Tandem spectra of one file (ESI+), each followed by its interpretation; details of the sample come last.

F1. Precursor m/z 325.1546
strong (>30%): 204.1017 [C12H14NO2+] 120.0445 [C7H6NO+]
medium (5-30%): 325.1541 [C19H21N2O3+ (precursor)] 232.0965 [C13H14NO3+ (C6H7N lost)] 227.0811 [C13H11N2O2+ (C6H10O lost)] 190.1224 [C12H16NO+] 185.1071 178.1224 [C11H16NO+] 148.0391 [C8H6NO2+] 94.0655 [C6H8N+]
Interpretation: Oxyphenbutazone, C19H20N2O3, [M+H]+, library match (level 2). SMILES O=C1C(CCCC)C(=O)N(c2ccccc2)N1c1ccc(O)cc1. RT = 4.3 min

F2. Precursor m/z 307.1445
strong (>30%): 307.1436 [C19H19N2O2+ (precursor)] 265.0971 [C16H13N2O2+ (C3H6 lost)] 253.0968 [C15H13N2O2+ (C4H6 lost)] 211.0864 [C13H11N2O+ (C6H8O lost)] 158.0964 [C11H12N+]
medium (5-30%): 188.1068 [C12H14NO+] 186.0913 [C12H12NO+] 146.0600 [C9H8NO+] 132.0444 [C8H6NO+] 104.0497 [C7H6N+]
Interpretation: C19H19N2O2+; most likely C19H18N2O2 as [M+H]+. No structure assigned. Estimated probability 0.97. RT = 4.7 min.
Chance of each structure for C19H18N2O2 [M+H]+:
  4-[(E)-but-2-enyl]-1,2-diphenylpyrazolidine-3,5-dione, CC=CCC1C(=O)N(c2ccccc2)N(c2ccccc2)C1=O 0.25
  not listed 0.75

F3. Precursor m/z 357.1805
strong (>30%): 185.1073 [C12H13N2+]
medium (5-30%): 357.1805 [C20H25N2O4+ (precursor)] 297.1594 [C18H21N2O2+ (C2H4O2 lost)] 168.0807 [C12H10N+] 85.0653 [C5H9O+] 57.0706 [C4H9+]
weak (<5%): 339.1701 279.1490 [C18H19N2O+ (C2H6O3 lost)] 195.0916 93.0577
Interpretation: Ion C20H25N2O4+; neutral C20H24N2O4, RDBE 10; structure open. RT = 4.9 min

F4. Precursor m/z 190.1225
strong (>30%): 190.1225 [C12H16NO+ (precursor)] 120.0446 [C7H6NO+ (C5H10 lost)]
medium (5-30%): 111.0442 94.0655 [C6H8N+ (C6H8O lost)] 92.0499 [C6H6N+ (C6H10O lost)] 71.0861 [C5H11+]
weak (<5%): 149.0234 97.0650 [C6H9O+ (C6H7N lost)] 69.0706 [C5H9+] 65.0392 [C5H5+]
Interpretation: The ion is C12H16NO+. Class: Benzene and substituted derivatives. Estimated probability 0.99. RT = 4.9 min

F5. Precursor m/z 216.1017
strong (>30%): 216.1019 [C13H14NO2+ (precursor)] 174.0549 [C10H8NO2+ (C3H6 lost)]
medium (5-30%): 211.0102 198.0913 [C13H12NO+ (H2O lost)] 188.1068 [C12H14NO+ (CO lost)] 174.9541 151.9397 133.9296 56.9654
weak (<5%): 132.0807 [C9H10N+ (C4H4O2 lost)]
Interpretation: The ion is C13H14NO2+. Estimated probability 0.98. RT = 4.9 min

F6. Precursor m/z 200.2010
strong (>30%): 200.2007 [C12H26NO+ (precursor)]
medium (5-30%): 102.0916 [C5H12NO+ (C7H14 lost)] 88.0762 [C4H10NO+] 57.0707 [C4H9+]
weak (<5%): 177.9569 135.9709 117.9596 116.1070 [C6H14NO+ (C6H12 lost)] 74.0607 [C3H8NO+] 71.0861 [C5H11+]
Interpretation: C12H26NO+; most likely C12H25NO as [M+H]+. No structure assigned. Estimated probability 0.97. RT = 5.0 min.
Chance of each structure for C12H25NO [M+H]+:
  Dodecanamide, CCCCCCCCCCCC(N)=O 0.38
  N,N-Dimethyldecanamide, CCCCCCCCCC(=O)N(C)C 0.06
  not listed 0.56

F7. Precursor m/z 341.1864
strong (>30%): 309.1593 [C19H21N2O2+ (CH4O lost)] 211.0864 [C13H11N2O+] 185.1072 [C12H13N2+] 69.0705 [C5H9+]
medium (5-30%): 341.1854 [C20H25N2O3+ (precursor)] 323.1751 [C20H23N2O2+ (H2O lost)] 263.1533 [C18H19N2+ (C2H6O3 lost)] 253.0974 [C15H13N2O2+ (C5H12O lost)] 168.0805 [C12H10N+] 155.1431
Interpretation: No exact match. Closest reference: Bumadizone, CCCCC(C(=O)O)C(=O)N(Nc1ccccc1)c1ccccc1 ([M+H]+ 327.1703), shifted by +14.0157 (+CH2). Formula C20H24N2O3, [M+H]+. Reads as one more CH2 (methylated form or homolog). The link is tentative. RT = 5.2 min

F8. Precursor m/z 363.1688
strong (>30%): 215.0551 [C10H10NNaO3+•] 214.0474 [C10H9NNaO3+] 115.0395 [C5H7O3+]
medium (5-30%): 363.1665 [C20H24N2NaO3+ (precursor)] 307.8495 228.0626 [C11H11NNaO3+] 179.0673 [C8H12NaO3+] 172.0493 [C9H9NaO2+•] 151.0737 [C7H12NaO2+] 123.0054 [C4H4NaO3+]
Interpretation: C20H24N2NaO3+; most likely C20H24N2O3 as [M+Na]+. No structure assigned. Estimated probability 0.95. RT = 5.2 min.
Chance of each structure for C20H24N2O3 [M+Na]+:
  CCCCC(C(=O)OC)C(=O)N(Nc1ccccc1)c1ccccc1 (in silico) 0.07
  2-[anilino(phenyl)carbamoyl]-2-methylhexanoic acid, CCCCC(C)(C(=O)O)C(=O)N(Nc1ccccc1)c1ccccc1 0.04
  not listed 0.89

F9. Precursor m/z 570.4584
strong (>30%): 133.0860 [C6H13O3+] 89.0601 [C4H9O2+]
medium (5-30%): 479.9647 371.2268 [C16H35O9+] 187.1582 177.1119 [C8H17O4+]
Interpretation: C29H64NO9+; most likely C29H60O9 as [M+NH4]+. No structure assigned. Estimated probability 0.95. RT = 6.1 min.
Chance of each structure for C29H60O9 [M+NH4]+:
  CCCCCCCCCCCC(C)OCCOCCOCCOCCOCCOCCOCCOCCO 0.26
  CCCCCCCCCCCCCOCCOCCOCCOCCOCCOCCOCCOCCO 0.14
  CCCCCCCCCCC(CC)OCCOCCOCCOCCOCCOCCOCCOCCO (in silico) 0.04
  CCCCCCC(CCCCCC)OCCOCCOCCOCCOCCOCCOCCOCCO (in silico) 0.03
  not listed 0.53

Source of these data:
Organism: Homo sapiens
Acquired on: Q Exactive
Method: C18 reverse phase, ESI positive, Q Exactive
Material: blood plasma
Extract: methanol-water (1:1)
Time: visit T3
Clinical group: rheumatoid arthritis
Treatment: anti-inflammatory diet
Title: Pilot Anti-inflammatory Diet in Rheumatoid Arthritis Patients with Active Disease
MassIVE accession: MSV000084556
